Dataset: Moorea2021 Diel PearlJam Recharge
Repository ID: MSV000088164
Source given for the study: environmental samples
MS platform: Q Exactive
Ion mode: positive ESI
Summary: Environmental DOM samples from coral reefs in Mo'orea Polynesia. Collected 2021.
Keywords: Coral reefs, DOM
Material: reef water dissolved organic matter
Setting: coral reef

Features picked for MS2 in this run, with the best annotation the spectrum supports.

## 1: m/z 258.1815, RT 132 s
Tall, >50%	114.0914 [C6H12NO+ loss of C6H12N2O2]
Medium, 10-50%	128.0706 [C6H10NO2+ loss of C6H14N2O] 224.1283 241.1548 [C12H21N2O3+ loss of NH3] 258.1815 [C12H24N3O3+ (precursor)]
Short, <10%	96.0808 [C6H10N+ loss of C6H14N2O3] 100.0757 [C5H10NO+ loss of C7H14N2O2] 111.0442 [C6H7O2+ loss of C6H17N3O] 131.1180 [C6H15N2O+ loss of C6H9NO2] 206.1177
Composition C12H24N3O3+; not identified further. Class: Fatty Acyls.

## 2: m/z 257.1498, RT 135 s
Tall, >50%	240.1232 [C12H18NO4+ loss of NH3]
Medium, 10-50%	100.0757 [C5H10NO+ loss of C7H11NO3] 111.0441 [C6H7O2+ loss of C6H14N2O2] 112.0757 [C6H10NO+ loss of C6H11NO3] 128.0706 [C6H10NO2+ loss of C6H11NO2] 212.1282 [C11H18NO3+ loss of CH3NO] 222.1127 [C12H16NO3+ loss of H2O + NH3] 257.1492 [C12H21N2O4+ (precursor)]
Short, <10%	95.0492 [C6H7O+ loss of C6H14N2O3] 113.0597 [C6H9O2+ loss of C6H12N2O2] 130.0863 [C6H12NO2+ loss of C6H9NO2] 140.0706 [C7H10NO2+ loss of C5H11NO2] 194.1176 [C11H16NO2+ loss of CH5NO2] 204.1021 [C12H14NO2+ loss of 2 H2O + NH3]
Composition C12H21N2O4+; not identified further.

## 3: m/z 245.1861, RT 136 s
Tall, >50%	100.1121 [C6H14N+ loss of C6H11NO3] 245.1862 [C12H25N2O3+ (precursor)]
Medium, 10-50%	209.1650 [C12H21N2O+ loss of 2 H2O]
Short, <10%	83.0857 117.1387 [C6H17N2+ loss of C6H8O3] 210.1492 [C12H20NO2+ loss of H2O + NH3] 227.1756 [C12H23N2O2+ loss of H2O]
Ion C12H25N2O3+, likely [M+H]+ of C12H24N2O3; structure open.
Possible structures for C12H24N2O3 [M+H]+ (probability): 6-(6-aminohexylamino)-6-oxohexanoic acid, NCCCCCCNC(=O)CCCCC(=O)O (in silico) 22%; none of these 78%

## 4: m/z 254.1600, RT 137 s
Tall, >50%	87.0442 [C4H7O2+ loss of C6H17NO4]
Medium, 10-50%	131.0704 [C6H11O3+ loss of C4H13NO3] 219.1230 [C10H19O5+ loss of H2O + NH3]
Short, <10%	89.0599 131.0341 149.0235
Composition C10H24NO6+; not identified further.

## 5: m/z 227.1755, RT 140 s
Tall, >50%	100.1122 [C6H14N+ loss of C6H9NO2] 227.1756 [C12H23N2O2+ (precursor)]
Medium, 10-50%	209.1651 [C12H21N2O+ loss of H2O]
Short, <10%	83.0857 96.0808 100.0758 [C5H10NO+ loss of C7H13NO] 128.0707 [C6H10NO2+ loss of C6H13N] 167.0822 210.1126
Composition C12H23N2O2+; not identified further.

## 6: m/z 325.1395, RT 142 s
Tall, >50%	307.1288 [C15H19N2O5+ loss of H2O] 325.1396 [C15H21N2O6+ (precursor)]
Medium, 10-50%	81.0337 [C5H5O+] 163.0423 275.1032 [C14H15N2O4+ loss of CH6O2] 289.1179 [C15H17N2O4+ loss of 2 H2O]
Short, <10%	145.0319 229.0976 [C13H13N2O2+ loss of C2H8O4] 231.1142 247.1086 [C13H15N2O3+ loss of C2H6O3] 261.1239 [C14H17N2O3+ loss of CH2O2 + H2O] 262.1081 [C14H16NO4+ loss of CH5NO2] 263.1399 [C14H19N2O3+ loss of CH2O3] 279.1346 [C14H19N2O4+ loss of CH2O2] 290.1017 [C15H16NO5+ loss of H2O + NH3] 293.1135 [C14H17N2O5+ loss of CH4O] 307.0924 308.1092
Composition C15H21N2O6+; not identified further.

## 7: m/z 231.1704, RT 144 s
Tall, >50%	214.1439 [C11H20NO3+ loss of NH3]
Medium, 10-50%	86.0966 [C5H12N+ loss of C6H11NO3] 128.0706 [C6H10NO2+ loss of C5H13NO] 168.1384 [C10H18NO+ loss of CH5NO2] 186.1489 [C10H20NO2+ loss of CH3NO] 196.1333 [C11H18NO2+ loss of H2O + NH3] 231.1706 [C11H23N2O3+ (precursor)]
Short, <10%	87.0806 [C5H11O+ loss of C6H12N2O2] 100.0757 [C5H10NO+ loss of C6H13NO2] 104.1070 [C5H14NO+ loss of C6H9NO2] 111.0441 [C6H7O2+ loss of C5H16N2O] 140.0706
Ion C11H23N2O3+, likely [M+H]+ of C11H22N2O3; structure open. Class: Fatty Acyls.
Possible structures for C11H22N2O3 [M+H]+ (probability): NC(=O)CCCCC(=O)NCCCCCO (in silico) 14%; none of these 86%

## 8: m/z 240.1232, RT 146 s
Tall, >50%	204.1021 [C12H14NO2+ loss of 2 H2O] 240.1221 [C12H18NO4+ (precursor)]
Medium, 10-50%	89.0598 [C4H9O2+ loss of C8H9NO2] 107.0703 [C4H11O3+ loss of C8H7NO] 117.1388 152.0708 [C8H10NO2+ loss of C4H8O2] 166.0863 [C9H12NO2+ loss of C3H6O2] 176.1071 [C11H14NO+ loss of CH2O2 + H2O] 178.1228 [C11H16NO+ loss of CH2O3] 222.0789 222.1125 [C12H16NO3+ loss of H2O]
Short, <10%	99.0438 [C5H7O2+ loss of C7H11NO2] 100.1117 [C6H14N+ loss of C6H4O4] 129.1018 161.0816 [C7H13O4+ loss of C5H5N] 194.0805 [C10H12NO3+ loss of C2H6O] 194.1176 [C11H16NO2+ loss of CH2O2] 223.1078
Ion C12H18NO4+, likely [M+H]+ of C12H17NO4; structure open.

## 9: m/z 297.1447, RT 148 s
Tall, >50%	297.1448 [C14H21N2O5+ (precursor)]
Medium, 10-50%	124.0758 [C7H10NO+ loss of C7H11NO4] 235.1086 [C12H15N2O3+ loss of C2H6O2] 261.1237 [C14H17N2O3+ loss of 2 H2O] 279.0985 279.1343 [C14H19N2O4+ loss of H2O]
Short, <10%	138.0551 [C7H8NO2+ loss of C7H13NO3] 164.0932 165.0978 188.1074 [C12H14NO+ loss of C2H7NO4] 216.1028 [C13H14NO2+ loss of CH7NO3] 233.1288 [C13H17N2O2+ loss of CH2O2 + H2O] 237.1237 [C12H17N2O3+ loss of C2H4O2] 251.1399 [C13H19N2O3+ loss of CH2O2] 253.1710 262.1089 267.1310 280.1195
Composition C14H21N2O5+; not identified further.

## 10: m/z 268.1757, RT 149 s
Tall, >50%	99.0442 [C5H7O2+ loss of C6H19NO4]
Medium, 10-50%	205.1073 [C9H17O5+ loss of C2H9NO] 223.1181 [C9H19O6+ loss of C2H7N]
Short, <10%	87.0443 89.0599 117.0548 [C5H9O3+ loss of C6H17NO3] 133.0860 250.1069
Ion formula probably C11H26NO6+.

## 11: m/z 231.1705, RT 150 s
Tall, >50%	214.1440 [C11H20NO3+ loss of NH3]
Medium, 10-50%	86.0966 [C5H12N+ loss of C6H11NO3] 100.0758 [C5H10NO+ loss of C6H13NO2] 111.0442 [C6H7O2+ loss of C5H16N2O] 128.0707 [C6H10NO2+ loss of C5H13NO] 168.1384 [C10H18NO+ loss of CH5NO2] 186.1492 [C10H20NO2+ loss of CH3NO] 196.1334 [C11H18NO2+ loss of H2O + NH3] 231.1710 [C11H23N2O3+ (precursor)]
Short, <10%	87.0807 [C5H11O+ loss of C6H12N2O2] 104.1071 [C5H14NO+ loss of C6H9NO2] 112.0757 114.0912 [C6H12NO+ loss of C5H11NO2] 140.0706 168.1014 186.1136
Ion C11H23N2O3+, likely [M+H]+ of C11H22N2O3; structure open. Class: Fatty Acyls.
Possible structures for C11H22N2O3 [M+H]+ (probability): NC(=O)CCCCC(=O)NCCCCCO (in silico) 14%; none of these 86%

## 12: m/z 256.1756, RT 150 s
Tall, >50%	89.0597 [C4H9O2+ from *CCOCCO] 133.0858 [C6H13O3+ from *CCOCCOCCO] 239.1488 [C10H23O6+ loss of NH3]
Short, <10%	151.0964 [C6H15O4+ from *OCCOCCOCCO] 177.1120 [C8H17O4+ from *CCOCCOCCOCCO] 195.1225 [C8H19O5+ from *OCCOCCOCCOCCO]
C10H22O6, seen as [M+NH4]+; assigned to pentaethylene glycol, OCCOCCOCCOCCOCCO. Class: Organooxygen compounds.
Possible structures for C10H22O6 [M+NH4]+ (probability): pentaethylene glycol, OCCOCCOCCOCCOCCO 91%; none of these 9%
